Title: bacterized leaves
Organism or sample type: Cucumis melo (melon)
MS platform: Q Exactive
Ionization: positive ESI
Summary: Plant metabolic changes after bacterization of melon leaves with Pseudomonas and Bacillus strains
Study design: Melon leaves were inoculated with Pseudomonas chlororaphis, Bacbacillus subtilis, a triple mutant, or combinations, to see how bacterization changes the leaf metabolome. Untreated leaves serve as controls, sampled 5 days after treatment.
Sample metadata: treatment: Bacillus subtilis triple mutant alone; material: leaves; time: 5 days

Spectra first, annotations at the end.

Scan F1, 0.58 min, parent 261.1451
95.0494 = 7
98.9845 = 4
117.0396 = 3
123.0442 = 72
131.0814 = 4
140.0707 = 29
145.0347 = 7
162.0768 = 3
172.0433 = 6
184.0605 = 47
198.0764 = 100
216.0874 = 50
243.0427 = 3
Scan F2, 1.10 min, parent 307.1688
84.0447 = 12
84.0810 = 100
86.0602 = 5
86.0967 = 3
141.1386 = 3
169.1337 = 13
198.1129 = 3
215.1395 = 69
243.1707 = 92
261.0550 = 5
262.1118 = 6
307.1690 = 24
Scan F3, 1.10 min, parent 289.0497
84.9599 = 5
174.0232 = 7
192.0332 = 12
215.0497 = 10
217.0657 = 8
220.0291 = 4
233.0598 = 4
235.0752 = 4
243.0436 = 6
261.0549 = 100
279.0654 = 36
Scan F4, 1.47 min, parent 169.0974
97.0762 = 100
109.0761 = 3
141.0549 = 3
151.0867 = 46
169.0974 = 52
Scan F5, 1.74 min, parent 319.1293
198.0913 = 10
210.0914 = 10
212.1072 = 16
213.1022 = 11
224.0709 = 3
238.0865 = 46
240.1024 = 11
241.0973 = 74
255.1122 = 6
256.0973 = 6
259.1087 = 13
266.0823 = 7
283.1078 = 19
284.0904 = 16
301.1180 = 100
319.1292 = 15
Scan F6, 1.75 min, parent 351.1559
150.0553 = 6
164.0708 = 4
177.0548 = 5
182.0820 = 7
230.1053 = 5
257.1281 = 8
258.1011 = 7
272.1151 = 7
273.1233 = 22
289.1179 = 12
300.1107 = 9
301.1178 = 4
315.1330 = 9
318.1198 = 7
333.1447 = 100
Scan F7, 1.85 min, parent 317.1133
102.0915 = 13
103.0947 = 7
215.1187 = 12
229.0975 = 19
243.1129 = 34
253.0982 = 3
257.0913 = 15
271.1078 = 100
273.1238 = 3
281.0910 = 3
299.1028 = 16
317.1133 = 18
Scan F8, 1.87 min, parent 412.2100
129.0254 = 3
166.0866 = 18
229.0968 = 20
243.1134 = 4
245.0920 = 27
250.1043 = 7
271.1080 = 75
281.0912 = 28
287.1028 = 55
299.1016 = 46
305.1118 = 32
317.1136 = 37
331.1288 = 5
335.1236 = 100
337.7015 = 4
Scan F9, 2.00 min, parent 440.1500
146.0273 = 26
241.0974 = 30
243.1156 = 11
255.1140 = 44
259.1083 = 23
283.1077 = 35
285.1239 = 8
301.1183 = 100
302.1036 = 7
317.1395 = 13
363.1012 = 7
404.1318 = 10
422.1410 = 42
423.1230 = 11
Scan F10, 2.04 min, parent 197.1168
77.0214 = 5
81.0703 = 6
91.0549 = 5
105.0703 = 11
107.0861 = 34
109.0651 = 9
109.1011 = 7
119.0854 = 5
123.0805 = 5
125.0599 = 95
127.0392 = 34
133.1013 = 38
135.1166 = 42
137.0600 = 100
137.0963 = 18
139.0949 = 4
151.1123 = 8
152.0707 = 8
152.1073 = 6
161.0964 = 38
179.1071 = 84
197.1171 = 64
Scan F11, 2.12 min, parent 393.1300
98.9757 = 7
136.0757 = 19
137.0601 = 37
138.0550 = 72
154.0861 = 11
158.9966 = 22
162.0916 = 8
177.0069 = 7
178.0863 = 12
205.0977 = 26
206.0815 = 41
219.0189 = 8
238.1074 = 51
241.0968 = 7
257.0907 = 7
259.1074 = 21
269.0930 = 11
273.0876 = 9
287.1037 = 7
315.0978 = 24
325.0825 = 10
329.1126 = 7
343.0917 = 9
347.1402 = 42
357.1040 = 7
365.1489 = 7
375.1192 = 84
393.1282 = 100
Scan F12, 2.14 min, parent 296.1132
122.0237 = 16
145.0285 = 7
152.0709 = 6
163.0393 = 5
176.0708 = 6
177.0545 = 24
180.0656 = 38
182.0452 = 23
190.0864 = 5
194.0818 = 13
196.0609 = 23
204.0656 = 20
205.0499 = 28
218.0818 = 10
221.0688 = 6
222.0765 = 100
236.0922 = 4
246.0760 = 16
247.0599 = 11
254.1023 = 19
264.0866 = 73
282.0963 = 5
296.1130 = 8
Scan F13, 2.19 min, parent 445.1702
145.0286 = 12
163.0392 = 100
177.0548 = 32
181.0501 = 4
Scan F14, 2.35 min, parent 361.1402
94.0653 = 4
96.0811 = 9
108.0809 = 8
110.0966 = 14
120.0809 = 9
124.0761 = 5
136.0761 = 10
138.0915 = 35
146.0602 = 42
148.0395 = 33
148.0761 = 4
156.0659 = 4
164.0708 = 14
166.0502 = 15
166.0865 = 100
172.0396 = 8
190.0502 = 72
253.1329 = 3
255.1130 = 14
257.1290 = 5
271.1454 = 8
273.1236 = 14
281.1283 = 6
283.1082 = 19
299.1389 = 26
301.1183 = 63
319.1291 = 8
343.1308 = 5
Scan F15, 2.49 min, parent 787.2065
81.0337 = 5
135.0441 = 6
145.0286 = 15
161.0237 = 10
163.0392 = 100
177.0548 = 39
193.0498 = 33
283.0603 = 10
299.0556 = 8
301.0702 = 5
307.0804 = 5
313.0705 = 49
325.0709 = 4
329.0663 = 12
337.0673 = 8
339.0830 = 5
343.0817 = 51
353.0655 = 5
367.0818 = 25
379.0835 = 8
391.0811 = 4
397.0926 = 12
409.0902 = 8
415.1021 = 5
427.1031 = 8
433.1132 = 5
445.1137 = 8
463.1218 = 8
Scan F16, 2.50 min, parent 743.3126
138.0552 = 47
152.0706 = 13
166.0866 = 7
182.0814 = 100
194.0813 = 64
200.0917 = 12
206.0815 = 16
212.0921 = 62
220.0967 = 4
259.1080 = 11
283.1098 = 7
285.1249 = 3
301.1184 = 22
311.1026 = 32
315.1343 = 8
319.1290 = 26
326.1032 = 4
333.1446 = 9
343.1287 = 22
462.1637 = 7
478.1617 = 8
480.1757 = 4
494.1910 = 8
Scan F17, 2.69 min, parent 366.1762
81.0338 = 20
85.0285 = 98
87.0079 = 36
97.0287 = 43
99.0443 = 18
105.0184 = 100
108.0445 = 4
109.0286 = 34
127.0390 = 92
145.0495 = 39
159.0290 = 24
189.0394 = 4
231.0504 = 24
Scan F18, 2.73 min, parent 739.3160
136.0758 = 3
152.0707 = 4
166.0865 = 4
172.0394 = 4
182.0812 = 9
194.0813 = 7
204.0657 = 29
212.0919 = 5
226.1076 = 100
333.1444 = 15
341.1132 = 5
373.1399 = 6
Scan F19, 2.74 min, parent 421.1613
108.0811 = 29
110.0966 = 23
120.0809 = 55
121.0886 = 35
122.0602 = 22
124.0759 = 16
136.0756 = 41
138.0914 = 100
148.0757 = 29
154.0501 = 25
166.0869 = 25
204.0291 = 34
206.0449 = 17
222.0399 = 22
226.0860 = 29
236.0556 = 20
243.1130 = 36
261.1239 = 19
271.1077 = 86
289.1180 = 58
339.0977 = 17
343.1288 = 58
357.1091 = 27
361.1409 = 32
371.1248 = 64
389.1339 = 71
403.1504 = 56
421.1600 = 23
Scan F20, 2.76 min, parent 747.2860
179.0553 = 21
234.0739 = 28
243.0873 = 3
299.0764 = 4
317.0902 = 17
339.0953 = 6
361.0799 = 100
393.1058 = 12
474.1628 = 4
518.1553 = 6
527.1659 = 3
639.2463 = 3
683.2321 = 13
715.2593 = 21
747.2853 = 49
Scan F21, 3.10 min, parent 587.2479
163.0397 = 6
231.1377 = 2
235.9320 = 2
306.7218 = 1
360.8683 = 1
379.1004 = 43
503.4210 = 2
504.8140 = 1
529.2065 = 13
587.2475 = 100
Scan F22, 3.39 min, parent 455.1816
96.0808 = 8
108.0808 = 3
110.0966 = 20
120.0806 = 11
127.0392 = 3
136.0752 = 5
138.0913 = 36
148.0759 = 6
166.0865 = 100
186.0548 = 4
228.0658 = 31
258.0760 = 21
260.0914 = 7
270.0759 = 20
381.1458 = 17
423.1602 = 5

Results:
F1 (261.1451): Composition C11H21N2O5+; not identified further.
Annotated peaks: 95.0494: C6H7O+ (C5H14N2O4 lost); 123.0442: C7H7O2+ (C4H14N2O3 lost); 140.0707: C7H10NO2+ (C4H11NO3 lost); 184.0605: C8H10NO4+ (C3H11NO lost); 198.0764: C9H12NO4+ (C2H9NO lost); 216.0874: C9H14NO5+ (C2H7N lost)
F2 (307.1688): C13H27N2O4S+ fits the precursor and fragments; [M+H]+ of C13H26N2O4S. Structure not assigned.
Annotated peaks: 84.0447: C4H6NO+; 84.0810: C5H10N+; 86.0602: C4H8NO+; 169.1337: C9H17N2O+ (C4H10O3S lost); 215.1395: C10H19N2O3+ (C3H8OS lost); 243.1707: C12H23N2O3+ (CH4OS lost); 262.1118: C11H20NO4S+ (C2H7N lost); 307.1690: C13H27N2O4S+ (precursor)
F3 (289.0497): Unknown.
F4 (169.0974): Likely formula C8H12N2O2 ([M+H]+, ion C8H13N2O2+). Likely class: Azoles.
Annotated peaks: 97.0762: C5H9N2+ (C3H4O2 lost); 151.0867: C8H11N2O+ (H2O lost); 169.0974: C8H13N2O2+ (precursor)
Ranked candidates for C8H12N2O2 [M+H]+: 3-(3,5-dimethylpyrazol-1-yl)propanoic acid, Cc1cc(C)n(CCC(=O)O)n1, p=48%; none of these, p=52%
F5 (319.1293): Tentative composition C16H19N2O5+. Another ion of the same compound would help confirm this.
Annotated peaks: 198.0913: C13H12NO+ (C3H7NO4 lost); 210.0914: C14H12NO+ (C2H7NO4 lost); 212.1072: C14H14NO+ (C2H5NO4 lost); 213.1022: C13H13N2O+ (C3H6O4 lost); 238.0865: C15H12NO2+ (CH7NO3 lost); 240.1024: C15H14NO2+ (CH5NO3 lost); 241.0973: C14H13N2O2+ (C2H6O3 lost); 255.1122: C15H15N2O2+ (CH2O2 + H2O lost); 256.0973: C15H14NO3+ (CH5NO2 lost); 259.1087: C14H15N2O3+ (C2H4O2 lost); 266.0823: C16H12NO3+ (2 H2O + NH3 lost); 283.1078: C16H15N2O3+ (2 H2O lost); 301.1180: C16H17N2O4+ (H2O lost); 319.1292: C16H19N2O5+ (precursor)
F6 (351.1559): Likely formula C17H22N2O6 ([M+H]+, ion C17H23N2O6+).
Annotated peaks: 150.0553: C8H8NO2+; 177.0548: C10H9O3+ (C7H14N2O3 lost); 182.0820: C9H12NO3+ (C8H11NO3 lost); 257.1281: C15H17N2O2+ (C2H6O4 lost); 273.1233: C15H17N2O3+ (C2H6O3 lost); 289.1179: C15H17N2O4+ (C2H6O2 lost); 301.1178: C16H17N2O4+ (CH6O2 lost); 315.1330: C17H19N2O4+ (2 H2O lost); 333.1447: C17H21N2O5+ (H2O lost)
F7 (317.1133): Composition C16H17N2O5+; not identified further. Possibly an in-source product of F8.
Annotated peaks: 215.1187: C13H15N2O+ (C3H2O4 lost); 229.0975: C13H13N2O2+ (C3H4O3 lost); 243.1129: C14H15N2O2+ (C2H2O3 lost); 257.0913: C14H13N2O3+ (C2H4O2 lost); 271.1078: C15H15N2O3+ (CH2O2 lost); 299.1028: C16H15N2O4+ (H2O lost); 317.1133: C16H17N2O5+ (precursor)
F8 (412.2100): No annotation.
F9 (440.1500): Likely formula C19H25N3O7S ([M+H]+, ion C19H26N3O7S+).
Annotated peaks: 146.0273: C5H8NO2S+; 241.0974: C14H13N2O2+ (C5H13NO5S lost); 243.1156: C11H19N2O2S+ (C8H7NO5 lost); 259.1083: C14H15N2O3+ (C5H11NO4S lost); 283.1077: C16H15N2O3+ (C3H11NO4S lost); 285.1239: C16H17N2O3+ (C3H9NO4S lost); 301.1183: C16H17N2O4+ (C3H9NO3S lost); 302.1036: C16H16NO5+ (C3H10N2O2S lost); 317.1395: C18H21O5+ (CH5N3O2S lost); 363.1012: C17H19N2O5S+ (C2H7NO2 lost); 423.1230: C19H23N2O7S+ (NH3 lost)
F10 (197.1168): Composition C11H17O3+; not identified further.
Annotated peaks: 81.0703: C6H9+ (C5H8O3 lost); 91.0549: C7H7+ (C4H10O3 lost); 105.0703: C8H9+ (C3H8O3 lost); 107.0861: C8H11+ (C3H6O3 lost); 109.0651: C7H9O+ (C4H8O2 lost); 109.1011: C8H13+ (C3H4O3 lost); 119.0854: C9H11+ (C2H6O3 lost); 123.0805: C8H11O+ (C3H6O2 lost); 125.0599: C7H9O2+ (C4H8O lost); 127.0392: C6H7O3+ (C5H10 lost); 133.1013: C10H13+ (CH2O2 + H2O lost); 135.1166: C10H15+ (CH2O3 lost); 137.0600: C8H9O2+ (C3H8O lost); 137.0963: C9H13O+ (C2H4O2 lost); 151.1123: C10H15O+ (CH2O2 lost); 161.0964: C11H13O+ (2 H2O lost); 179.1071: C11H15O2+ (H2O lost); 197.1171: C11H17O3+ (precursor)
F11 (393.1300): Level 4: C18H20N2O8 | [M+H]+.
Annotated peaks: 136.0757: C8H10NO+; 137.0601: C8H9O2+; 138.0550: C7H8NO2+; 154.0861: C8H12NO2+; 162.0916: C10H12NO+; 178.0863: C10H12NO2+; 205.0977: C11H13N2O2+ (C7H8O6 lost); 206.0815: C11H12NO3+ (C7H9NO5 lost); 238.1074: C12H16NO4+ (C6H5NO4 lost); 241.0968: C14H13N2O2+ (C4H8O6 lost); 259.1074: C14H15N2O3+ (C4H6O5 lost); 269.0930: C15H13N2O3+ (C3H8O5 lost); 273.0876: C14H13N2O4+ (C4H8O4 lost); 287.1037: C15H15N2O4+ (C3H6O4 lost); 315.0978: C16H15N2O5+ (C2H6O3 lost); 325.0825: C17H13N2O5+ (CH8O3 lost); 329.1126: C17H17N2O5+ (CH2O2 + H2O lost); 343.0917: C17H15N2O6+ (CH6O2 lost); 375.1192: C18H19N2O7+ (H2O lost); 393.1282: C18H21N2O8+ (precursor)
F12 (296.1132): Likely formula C14H17NO6 ([M+H]+, ion C14H18NO6+).
Annotated peaks: 122.0237: C6H4NO2+ (C8H14O4 lost); 145.0285: C9H5O2+ (C5H13NO4 lost); 152.0709: C8H10NO2+ (C6H8O4 lost); 163.0393: C9H7O3+ (C5H11NO3 lost); 176.0708: C10H10NO2+ (C4H8O4 lost); 177.0545: C10H9O3+ (C4H9NO3 lost); 180.0656: C9H10NO3+ (C5H8O3 lost); 182.0452: C8H8NO4+ (C6H10O2 lost); 190.0864: C11H12NO2+ (C3H6O4 lost); 194.0818: C10H12NO3+ (C4H6O3 lost); 196.0609: C9H10NO4+ (C5H8O2 lost); 204.0656: C11H10NO3+ (C3H8O3 lost); 205.0499: C11H9O4+ (C3H9NO2 lost); 218.0818: C12H12NO3+ (C2H6O3 lost); 222.0765: C11H12NO4+ (C3H6O2 lost); 236.0922: C12H14NO4+ (C2H4O2 lost); 246.0760: C13H12NO4+ (CH6O2 lost); 247.0599: C13H11O5+ (CH7NO lost); 254.1023: C12H16NO5+ (C2H2O lost); 264.0866: C13H14NO5+ (CH4O lost); 282.0963: C13H16NO6+ (CH2 lost); 296.1130: C14H18NO6+ (precursor)
F13 (445.1702): Unassigned.
F14 (361.1402): Likely formula C18H20N2O6 ([M+H]+, ion C18H21N2O6+).
Annotated peaks: 94.0653: C6H8N+; 96.0811: C6H10N+; 108.0809: C7H10N+; 110.0966: C7H12N+; 120.0809: C8H10N+; 124.0761: C7H10NO+; 136.0761: C8H10NO+; 138.0915: C8H12NO+; 146.0602: C9H8NO+; 148.0395: C8H6NO2+; 148.0761: C9H10NO+; 164.0708: C9H10NO2+ (C9H11NO4 lost); 166.0502: C8H8NO3+ (C10H13NO3 lost); 166.0865: C9H12NO2+ (C9H9NO4 lost); 172.0396: C10H6NO2+ (C8H15NO4 lost); 190.0502: C10H8NO3+ (C8H13NO3 lost); 255.1130: C15H15N2O2+ (C3H6O4 lost); 257.1290: C15H17N2O2+ (C3H4O4 lost); 271.1454: C16H19N2O2+ (C2H2O4 lost); 273.1236: C15H17N2O3+ (C3H4O3 lost); 281.1283: C17H17N2O2+ (CH4O4 lost); 283.1082: C16H15N2O3+ (C2H6O3 lost); 299.1389: C17H19N2O3+ (CH2O3 lost); 301.1183: C16H17N2O4+ (C2H4O2 lost); 319.1291: C16H19N2O5+ (C2H2O lost); 343.1308: C18H19N2O5+ (H2O lost)
F15 (787.2065): Likely formula C37H38O19 ([M+H]+, ion C37H39O19+). Likely class: Flavonoids.
Annotated peaks: 81.0337: C5H5O+; 135.0441: C8H7O2+; 145.0286: C9H5O2+; 161.0237: C9H5O3+; 163.0392: C9H7O3+; 177.0548: C10H9O3+; 193.0498: C10H9O4+; 283.0603: C16H11O5+; 299.0556: C16H11O6+; 301.0702: C16H13O6+; 307.0804: C15H15O7+; 313.0705: C17H13O6+; 329.0663: C17H13O7+; 343.0817: C18H15O7+; 353.0655: C19H13O7+; 367.0818: C20H15O7+; 379.0835: C21H15O7+; 391.0811: C22H15O7+; 397.0926: C21H17O8+; 415.1021: C21H19O9+; 427.1031: C22H19O9+; 433.1132: C21H21O10+; 445.1137: C22H21O10+; 463.1218: C22H23O11+
Ranked candidates for C37H38O19 [M+H]+: COc1cc(-c2cc(=O)c3c(O)c(C4OC(CO)C(O)C(O)C4OC4OC(COC(=O)C=Cc5ccc(O)c(O)c5)C(O)C(O)C4O)c(O)cc3o2)ccc1O (in silico), p=9%; COc1cc2oc(-c3ccc(O)c(O)c3)cc(=O)c2c(O)c1C1OC(CO)C(O)C(O)C1OC1OC(COC(=O)C=Cc2ccc(O)c(O)c2)C(O)C(O)C1O (in silico), p=6%; none of these, p=85%
F16 (743.3126): Best formula C27H51NO19S as [M+NH4]+; not identified further.
Annotated peaks: 138.0552: C7H8NO2+; 152.0706: C8H10NO2+; 166.0866: C9H12NO2+; 182.0814: C9H12NO3+; 194.0813: C10H12NO3+; 200.0917: C9H14NO4+; 206.0815: C11H12NO3+; 212.0921: C10H14NO4+; 259.1080: C14H15N2O3+; 301.1184: C16H17N2O4+; 311.1026: C17H15N2O4+; 315.1343: C17H19N2O4+; 319.1290: C16H19N2O5+; 333.1446: C17H21N2O5+; 343.1287: C18H19N2O5+; 462.1637: C16H32NO12S+; 478.1617: C16H32NO13S+; 480.1757: C16H34NO13S+; 494.1910: C17H36NO13S+
F17 (366.1762): Likely formula C15H24O9 ([M+NH4]+, ion C15H28NO9+).
Annotated peaks: 81.0338: C5H5O+; 85.0285: C4H5O2+; 87.0079: C3H3O3+; 97.0287: C5H5O2+; 99.0443: C5H7O2+; 105.0184: C3H5O4+; 109.0286: C6H5O2+; 127.0390: C6H7O3+; 145.0495: C6H9O4+; 159.0290: C6H7O5+; 189.0394: C7H9O6+ (C8H19NO3 lost)
Ranked candidates for C15H24O9 [M+NH4]+: CCC=CCCOC1OC(COC(=O)CC(=O)O)C(O)C(O)C1O, p=43%; none of these, p=57%
F18 (739.3160): Best formula C31H47NO18 as [M+NH4]+; not identified further.
Annotated peaks: 172.0394: C10H6NO2+; 182.0812: C9H12NO3+; 194.0813: C10H12NO3+; 204.0657: C11H10NO3+; 212.0919: C10H14NO4+; 226.1076: C11H16NO4+; 333.1444: C17H21N2O5+; 341.1132: C18H17N2O5+; 373.1399: C19H21N2O6+
F19 (421.1613): Likely formula C20H24N2O8 ([M+H]+, ion C20H25N2O8+).
Annotated peaks: 108.0811: C7H10N+; 110.0966: C7H12N+; 120.0809: C8H10N+; 121.0886: C8H11N+•; 122.0602: C7H8NO+; 124.0759: C7H10NO+; 136.0756: C8H10NO+; 138.0914: C8H12NO+; 148.0757: C9H10NO+; 154.0501: C7H8NO3+; 166.0869: C9H12NO2+; 204.0291: C10H6NO4+; 206.0449: C10H8NO4+; 222.0399: C10H8NO5+ (C10H17NO3 lost); 226.0860: C14H12NO2+ (C6H13NO6 lost); 236.0556: C11H10NO5+ (C9H15NO3 lost); 243.1130: C14H15N2O2+ (C6H10O6 lost); 261.1239: C14H17N2O3+ (C6H8O5 lost); 271.1077: C15H15N2O3+ (C5H10O5 lost); 289.1180: C15H17N2O4+ (C5H8O4 lost); 339.0977: C18H15N2O5+ (C2H10O3 lost); 343.1288: C18H19N2O5+ (C2H6O3 lost); 357.1091: C18H17N2O6+ (C2H8O2 lost); 361.1409: C18H21N2O6+ (C2H4O2 lost); 371.1248: C19H19N2O6+ (CH6O2 lost); 389.1339: C19H21N2O7+ (CH4O lost); 403.1504: C20H23N2O7+ (H2O lost); 421.1600: C20H25N2O8+ (precursor)
F20 (747.2860): Not annotated.
F21 (587.2479): Likely formula C29H40O11 ([M+Na]+, ion C29H40NaO11+).
Annotated peaks: 163.0397: C9H7O3+; 231.1377: C15H19O2+; 379.1004: C16H20NaO9+; 587.2475: C29H40NaO11+ (precursor)
F22 (455.1816): Likely formula C24H26N2O7 ([M+H]+, ion C24H27N2O7+). Likely class: Quinolines and derivatives.
Annotated peaks: 96.0808: C6H10N+; 110.0966: C7H12N+; 120.0806: C8H10N+; 136.0752: C8H10NO+; 138.0913: C8H12NO+; 148.0759: C9H10NO+; 166.0865: C9H12NO2+; 228.0658: C13H10NO3+; 258.0760: C14H12NO4+ (C10H15NO3 lost); 260.0914: C14H14NO4+ (C10H13NO3 lost); 270.0759: C15H12NO4+ (C9H15NO3 lost); 381.1458: C21H21N2O5+ (C3H6O2 lost)
